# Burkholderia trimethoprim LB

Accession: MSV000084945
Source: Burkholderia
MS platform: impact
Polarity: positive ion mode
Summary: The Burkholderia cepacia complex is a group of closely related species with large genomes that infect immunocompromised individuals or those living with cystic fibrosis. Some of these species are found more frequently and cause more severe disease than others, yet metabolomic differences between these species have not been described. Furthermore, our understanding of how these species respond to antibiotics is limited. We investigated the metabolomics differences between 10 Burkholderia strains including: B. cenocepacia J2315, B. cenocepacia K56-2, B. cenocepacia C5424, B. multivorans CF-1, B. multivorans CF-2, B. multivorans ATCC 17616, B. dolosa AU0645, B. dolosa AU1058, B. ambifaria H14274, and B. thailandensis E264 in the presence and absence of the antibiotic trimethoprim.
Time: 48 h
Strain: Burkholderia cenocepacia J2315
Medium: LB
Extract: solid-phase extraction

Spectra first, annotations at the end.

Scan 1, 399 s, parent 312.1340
strong (>30%): 156.081 [C11H10N+] 295.108 [C17H15N2O3+] 312.135 [C17H18N3O3+ precursor]
medium (5-30%): 146.060 [C9H8NO+] 157.084 168.081 [C12H10N+] 188.071 [C11H10NO2+] 194.097 [C14H12N+] 222.091 [C15H12NO+] 223.088 [C14H11N2O+] 296.113
weak (<5%): 108.044 [C6H6NO+] 129.071 [C10H9+] 130.067 [C9H8N+] 144.081 [C10H10N+] 170.095 [C12H12N+] 180.081 [C13H10N+] 195.098 208.077 [C14H10NO+] 241.098 [C14H13N2O2+]
Scan 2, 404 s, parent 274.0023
strong (>30%): 240.969 255.992 [C10H10NOS3+] 274.002 [C10H12NO2S3+ precursor]
medium (5-30%): 178.986 181.002 184.997 198.004 [C8H8NOS2+] 206.981 207.989 [C9H6NOS2+] 212.974 216.969 231.991 [C8H10NOS3+] 239.961 [C9H6NOS3+] 241.972 256.995 257.988
weak (<5%): 136.022 [C7H6NS+] 164.016 [C8H6NOS+] 179.993 [C8H6NS2+] 183.988 [C7H6NOS2+] 195.988 [C8H6NOS2+] 208.994 215.962 [C7H6NOS3+] 225.945 226.000 [C9H8NO2S2+] 227.006 230.984 242.964
Scan 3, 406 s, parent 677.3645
strong (>30%): 70.065 [C4H8N+] 127.087 [C6H11N2O+] 155.082 [C7H11N2O2+] 183.149 211.144 [C11H19N2O2+] 229.155 [C11H21N2O3+] 677.365 [C36H49N6O7+ precursor]
medium (5-30%): 86.096 [C5H12N+] 116.071 [C5H10NO2+] 120.081 [C8H10N+] 136.076 [C8H10NO+] 184.153 212.119 [C13H14N3+] 212.148 217.133 [C13H17N2O+] 233.129 [C13H17N2O2+] 244.128 245.130 274.157 279.170 284.139 [C16H18N3O2+] 302.150 325.201 353.195 376.187 376.224 377.227 675.384
Scan 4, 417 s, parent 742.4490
strong (>30%): 70.065 [C4H8N+] 155.081 [C7H11N2O2+] 183.149 211.144 [C11H19N2O2+] 742.448 [C38H60N7O8+ precursor]
medium (5-30%): 86.097 [C5H12N+] 120.081 [C8H10N+] 127.087 [C6H11N2O+] 184.153 212.148 217.133 [C13H17N2O+] 223.144 [C12H19N2O2+] 229.154 [C11H21N2O3+] 231.170 [C11H23N2O3+] 233.129 [C13H17N2O2+] 245.129 [C14H17N2O2+] 268.166 [C13H22N3O3+] 274.155 [C15H20N3O2+] 284.139 [C16H18N3O2+] 302.149 324.228 370.211 371.208 376.186 399.203 441.307 484.291
weak (<5%): 227.176 [C12H23N2O2+]
Scan 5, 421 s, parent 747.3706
strong (>30%): 70.065 [C4H8N+] 233.129 [C13H17N2O2+] 376.187
medium (5-30%): 86.097 [C5H12N+] 116.071 [C5H10NO2+] 136.076 [C8H10NO+] 234.132 261.124 [C14H17N2O3+] 279.135 377.190 632.308 [C34H42N5O7+] 633.311 747.370 [C39H51N6O9+ precursor]
weak (<5%): 211.145 231.113 262.127 372.192 469.244 604.312 634.314
Scan 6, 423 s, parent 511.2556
strong (>30%): 227.118 [C14H15N2O+] 255.113 [C15H15N2O2+] 283.108 [C16H15N2O3+]
medium (5-30%): 70.065 [C4H8N+] 72.081 [C4H10N+] 86.097 [C5H12N+] 110.071 [C5H8N3+] 116.071 [C5H10NO2+] 130.066 [C9H8N+] 136.076 [C8H10NO+] 185.166 [C10H21N2O+] 213.160 [C11H21N2O2+] 228.123 229.156 [C11H21N2O3+] 245.123 [C9H17N4O4+] 256.118 284.111 380.161 [C21H22N3O4+] 406.700
weak (<5%): 155.081 381.165
Scan 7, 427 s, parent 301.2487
strong (>30%): 84.081 [C5H10N+] 129.102 [C6H13N2O+] 301.249 [C16H33N2O3+ precursor]
medium (5-30%): 130.086 [C6H12NO2+] 147.113 [C6H15N2O2+] 222.004 240.969 255.992
weak (<5%): 71.086 81.070 85.084 85.101 [C6H13+] 95.086 [C7H11+] 101.108 131.090 194.009 207.989 208.996 210.004 212.020 223.009 238.217 [C15H28NO+] 256.995 283.239 [C16H31N2O2+] 283.987 284.222
Scan 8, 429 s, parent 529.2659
strong (>30%): 227.118 [C14H15N2O+] 229.155 [C11H21N2O3+] 255.113 [C15H15N2O2+] 283.108 [C16H15N2O3+]
medium (5-30%): 70.065 [C4H8N+] 86.097 [C5H12N+] 110.072 [C5H8N3+] 116.071 [C5H10NO2+] 129.103 [C6H13N2O+] 155.081 [C7H11N2O2+] 171.150 [C9H19N2O+] 183.150 228.122 230.159 256.116 284.112 380.160 [C21H22N3O4+] 511.254 [C27H35N4O6+]
weak (<5%): 72.080 [C4H10N+] 120.081 [C8H10N+] 127.088 130.065 171.114 199.145 245.129 [C14H17N2O2+] 381.165 493.247
Scan 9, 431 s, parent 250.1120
strong (>30%): 134.046 [C5H4N5+] 182.050 [C6H8N5S+] 250.112 [C11H16N5S+ precursor]
medium (5-30%): 165.023 [C6H5N4S+] 183.051 194.049 [C7H8N5S+]
weak (<5%): 69.070 107.035 135.049 167.026 184.047
Scan 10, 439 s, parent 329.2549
strong (>30%): 329.255 [C16H33N4O3+ precursor]
medium (5-30%): 70.065 [C4H8N+] 112.087 [C5H10N3+] 116.071 [C5H10NO2+] 158.093 [C6H12N3O2+] 175.120 [C6H15N4O2+] 270.207 [C15H28NO3+]
weak (<5%): 71.086 [C5H11+] 72.081 [C4H10N+] 81.070 [C6H9+] 85.102 [C6H13+] 88.076 [C4H10NO+] 95.086 [C7H11+] 97.077 [C5H9N2+] 113.072 [C5H9N2O+] 114.103 [C5H12N3+] 115.087 [C5H11N2O+] 117.074 130.098 [C5H12N3O+] 144.045 155.144 [C10H19O+] 159.096 172.170 [C10H22NO+] 176.122 226.218 [C14H28NO+] 269.222 [C15H29N2O2+] 271.210 312.229 [C16H30N3O3+]
Scan 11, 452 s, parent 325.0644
strong (>30%): 279.059 [C16H11N2OS+] 325.063 [C17H13N2O3S+ precursor]
medium (5-30%): 251.065 [C15H11N2S+] 280.063 281.055 307.055 [C17H11N2O2S+]
weak (<5%): 70.066
Scan 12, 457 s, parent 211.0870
strong (>30%): 169.077 [C11H9N2+] 193.077 [C13H9N2+] 211.087 [C13H11N2O+ precursor]
medium (5-30%): 167.061 [C11H7N2+] 170.080 194.080
weak (<5%): 70.065 86.097 98.061 115.055 140.051 142.066 154.073 166.066 [C12H8N+] 168.068 183.151 185.072 [C11H9N2O+] 192.068
Scan 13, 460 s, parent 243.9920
strong (>30%): 213.945 [C7H4NOS3+] 228.968 243.992 [C9H10NOS3+ precursor]
medium (5-30%): 100.076 120.081 [C8H10N+] 152.016 [C7H6NOS+] 164.016 [C8H6NOS+] 181.974 [C7H4NOS2+] 214.947 215.940 230.964
weak (<5%): 154.074 185.950 [C6H4NS3+] 195.989 [C8H6NOS2+] 196.997 229.971
Scan 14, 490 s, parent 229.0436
strong (>30%): 144.045 [C9H6NO+]
medium (5-30%): 86.006 [C3H4NS+] 116.049 [C8H6N+] 145.048 229.043 [C12H9N2OS+ precursor]
weak (<5%): 111.986
Scan 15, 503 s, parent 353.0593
strong (>30%): 144.045 [C9H6NO+] 189.996 217.991 236.002 [C10H6NO4S+] 353.059 [C18H13N2O4S+ precursor]
medium (5-30%): 134.006 [C7H4NS+] 145.049 164.017 [C8H6NOS+] 192.012 [C9H6NO2S+] 208.007 [C9H6NO3S+] 210.022 [C9H8NO3S+] 237.005 254.013 307.054 [C17H11N2O2S+]
weak (<5%): 116.051 162.000 211.026 218.994 237.998
Scan 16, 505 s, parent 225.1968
strong (>30%): 225.197 [C13H25N2O+ precursor]
medium (5-30%): 100.112 [C6H14N+]
weak (<5%): 83.088 [C6H11+] 143.119 [C7H15N2O+]
Scan 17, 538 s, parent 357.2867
strong (>30%): 357.286 [C18H37N4O3+ precursor]
medium (5-30%): 70.065 [C4H8N+] 112.087 [C5H10N3+] 115.087 [C5H11N2O+] 116.071 [C5H10NO2+] 130.098 [C5H12N3O+] 158.093 [C6H12N3O2+] 175.119 [C6H15N4O2+]
weak (<5%): 71.086 [C5H11+] 72.081 [C4H10N+] 81.070 [C6H9+] 83.086 [C6H11+] 85.102 [C6H13+] 88.076 [C4H10NO+] 95.086 [C7H11+] 97.076 [C5H9N2+] 109.102 [C8H13+] 113.071 [C5H9N2O+] 114.103 [C5H12N3+] 117.074 141.066 [C6H9N2O2+] 159.096 176.122 183.174 [C12H23O+] 200.201 [C12H26NO+] 254.248 [C16H32NO+] 298.238 [C17H32NO3+] 340.259 [C18H34N3O3+]
Scan 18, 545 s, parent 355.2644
strong (>30%): 355.263 [C24H35O2+ precursor]
medium (5-30%): 95.086 [C7H11+] 105.071 [C8H9+] 107.087 [C8H11+] 116.072 119.087 [C9H11+] 133.102 [C10H13+] 145.102 [C11H13+] 147.117 [C11H15+] 157.104 159.117 [C12H15+] 173.133 [C13H17+]
Scan 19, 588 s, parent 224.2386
strong (>30%): 224.239 [C15H30N+ precursor]
medium (5-30%): 79.055 [C6H7+] 83.086 [C6H11+] 95.086 [C7H11+]
Scan 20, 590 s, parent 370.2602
strong (>30%): 90.056 [C3H8NO2+] 263.202 [C17H27O2+] 334.237 [C20H32NO3+] 352.249 [C20H34NO4+]
medium (5-30%): 79.055 [C6H7+] 81.071 [C6H9+] 91.055 [C7H7+] 93.070 [C7H9+] 95.086 [C7H11+] 105.070 [C8H9+] 107.086 [C8H11+] 111.081 [C7H11O+] 119.086 [C9H11+] 121.102 [C9H13+] 133.103 [C10H13+] 135.117 [C10H15+] 147.117 [C11H15+] 245.192 [C17H25O+] 264.204 335.243 353.252 370.261 [C20H36NO5+ precursor]
weak (<5%): 83.086 97.066 [C6H9O+] 109.102 [C8H13+] 137.098 [C9H13O+] 145.100 [C11H13+] 227.179
Scan 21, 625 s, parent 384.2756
strong (>30%): 366.264 [C21H36NO4+]
medium (5-30%): 81.070 [C6H9+] 90.055 [C3H8NO2+] 93.070 [C7H9+] 95.086 [C7H11+] 107.086 [C8H11+] 121.102 [C9H13+] 135.117 [C10H15+] 147.117 [C11H15+] 277.216 [C18H29O2+] 348.253 [C21H34NO3+] 367.267 384.274 [C21H38NO5+ precursor]
weak (<5%): 67.055 72.045 79.055 [C6H7+] 83.086 [C6H11+] 91.055 [C7H7+] 105.070 109.102 119.086 133.102 149.133 161.133 259.206 278.220 349.257 368.271
Scan 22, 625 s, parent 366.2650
strong (>30%): 277.217 [C18H29O2+] 348.254 [C21H34NO3+] 366.264 [C21H36NO4+ precursor]
medium (5-30%): 72.045 [C3H6NO+] 79.055 [C6H7+] 81.070 [C6H9+] 83.086 [C6H11+] 90.056 [C3H8NO2+] 91.055 [C7H7+] 93.070 [C7H9+] 95.086 [C7H11+] 105.071 [C8H9+] 107.086 [C8H11+] 119.087 [C9H11+] 121.102 [C9H13+] 133.102 [C10H13+] 135.118 [C10H15+] 147.118 [C11H15+] 278.219 306.244 [C19H32NO2+] 324.253 [C19H34NO3+] 349.257
weak (<5%): 109.102 [C8H13+] 145.102 [C11H13+] 149.133 [C11H17+] 161.133 [C12H17+] 259.207 [C18H27O+] 295.227 [C18H31O3+]

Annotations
1 (312.1340): Ion formula C17H18N3O3+; adduct and structure open.
2 (274.0023): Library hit: 7-hydroxy-5,8-bis(methylsulanyl)-4H-1,4-benzothiazin-3-one; C10H11NO2S3; [M+H]+; CSc1cc(O)c(SC)c2c1NC(=O)CS2. (Organoheterocyclic compounds / Benzothiazines)
3 (677.3645): C36H49N6O7+; most likely C36H48N6O7 as [M+H]+. No structure assigned. Class: Polypeptides.
Ranked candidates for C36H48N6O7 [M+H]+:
  CC(C)CC(NC(=O)C1CCCN1C(=O)C(Cc1ccccc1)NC(=O)C1CCCN1C(=O)CN)C(=O)NC(Cc1ccccc1)C(=O)O (in silico): 0.11
  CCC(C)C(NC(=O)C1CCCN1C(=O)C(Cc1ccccc1)NC(=O)C1CCCN1C(=O)CN)C(=O)NC(Cc1ccccc1)C(=O)O (in silico): 0.05
  not listed: 0.84
4 (742.4490): C38H60N7O8+; most likely C38H59N7O8 as [M+H]+. No structure assigned. Class: Polypeptides.
Ranked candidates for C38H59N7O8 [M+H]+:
  CCC(C)C(NC(=O)C(NC(=O)C1CCCN1C(=O)C(Cc1ccccc1)NC(=O)C1CCCN1C(=O)CN)C(C)CC)C(=O)NC(C(=O)O)C(C)C: 0.48
  CCC(C)C(NC(=O)C1CCCN1C(=O)C(Cc1ccccc1)NC(=O)C1CCCN1C(=O)CN)C(=O)NC(CC(C)C)C(=O)NC(C(=O)O)C(C)C: 0.12
  not listed: 0.40
5 (747.3706): C39H51N6O9+; most likely C39H50N6O9 as [M+H]+. No structure assigned. (p = 0.99).
Ranked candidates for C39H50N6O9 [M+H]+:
  CC(C)CC(NC(=O)C(Cc1ccccc1)NC(=O)C1CCC(=O)N1)C(=O)N1CCCC1C(=O)NC(Cc1ccc(O)cc1)C(=O)N1CCCC1C(=O)O (in silico): 0.16
  not listed: 0.84
6 (511.2556): C27H35N4O6+; most likely C27H34N4O6 as [M+H]+. No structure assigned. (p = 0.95)
7 (301.2487): Ion formula C16H33N2O3+; adduct and structure open.
8 (529.2659): Ion formula C27H37N4O7+; adduct and structure open. Another ion of the same compound would help confirm this. (p = 0.93)
9 (250.1120): C11H16N5S+; most likely C11H15N5S as [M+H]+. No structure assigned. Class: Imidazopyrimidines. (p = 0.98).
Ranked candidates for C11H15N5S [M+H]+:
  N-(3-methylbut-2-enyl)-2-methylsulfanyl-7H-purin-6-amine, CSc1nc(NCC=C(C)C)c2[nH]cnc2n1: 0.34
  not listed: 0.66
10 (329.2549): C16H32N4O3, seen as [M+H]+. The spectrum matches C10:0 N-Acyl Arginine, C(C)CCCCCCCC(=O)NC(CCCN=C(N)N)C(=O)O (MSI level 2).
11 (325.0644): C17H13N2O3S+; most likely C17H12N2O3S as [M+H]+. No structure assigned. (p = 0.95)
12 (211.0870): Neutral formula C13H10N2O ([M+H]+); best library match 1-acetyl beta carboline, SMILES c1ccc2c(c1)[nH]c1c(C(C)=O)nccc12. (Harmala alkaloids)
13 (243.9920): C9H10NOS3+; most likely C9H9NOS3 as [M+H]+. No structure assigned.
Ranked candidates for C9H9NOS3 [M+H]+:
  CSc1nc2ccc(O)c(SC)c2s1 (in silico): 0.08
  CSc1cc(O)c2nc(SC)sc2c1 (in silico): 0.05
  CSc1nc2c(SC)cc(O)cc2s1 (in silico): 0.03
  not listed: 0.84
14 (229.0436): C12H9N2OS+; most likely C12H8N2OS as [M+H]+. No structure assigned. Class: Indoles and derivatives.
Ranked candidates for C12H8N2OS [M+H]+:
  Indothiazinone, O=C(c1nccs1)c1c[nH]c2ccccc12: 0.30
  O=C(c1cncs1)c1c[nH]c2ccccc12 (in silico): 0.06
  not listed: 0.64
15 (353.0593): C18H13N2O4S+; most likely C18H12N2O4S as [M+H]+. No structure assigned. Class: Indoles and derivatives. (p = 0.99)
16 (225.1968): Dicyclohexylurea, O=C(NC1CCCCC1)NC1CCCCC1; C13H24N2O, [M+H]+. No standard was run. Class: Organic carbonic acids and derivatives.
Ranked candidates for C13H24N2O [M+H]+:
  Dicyclohexylurea, O=C(NC1CCCCC1)NC1CCCCC1: 0.98
  not listed: 0.02
17 (357.2867): C18H36N4O3, seen as [M+H]+. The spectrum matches Arg-C12:0, CCCCCCCCCCCC(=O)NC(CCCN=C(N)N)C(=O)O (MSI level 2). Chain, branch and double-bond positions are not determined. Belongs to Organic acids and derivatives / Carboxylic acids and derivatives.
18 (355.2644): Ion formula C24H35O2+; adduct and structure open. Class: Steroids and steroid derivatives. (p = 1.00).
Ranked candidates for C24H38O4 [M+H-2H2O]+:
  Apocholic acid, CC(CCC(=O)O)C1CCC2=C3CCC4CC(O)CCC4(C)C3CC(O)C21C: 0.18
  7alpha,12alpha-Dihydroxy-5beta-chol-3-en-24-oic Acid, CC(CCC(=O)O)C1CCC2C3C(O)CC4C=CCCC4(C)C3CC(O)C12C: 0.06
  CC(CCC(=O)O)=C1CCC2C3C(O)CC4CC(O)CCC4(C)C3CCC12C: 0.04
  not listed: 0.72
19 (224.2386): Ion formula C15H30N+; adduct and structure open.
20 (370.2602): Ion formula C20H36NO5+; adduct and structure open.
21 (384.2756): Ion formula C21H38NO5+; adduct and structure open.
22 (366.2650): Ion formula C21H36NO4+; adduct and structure open.
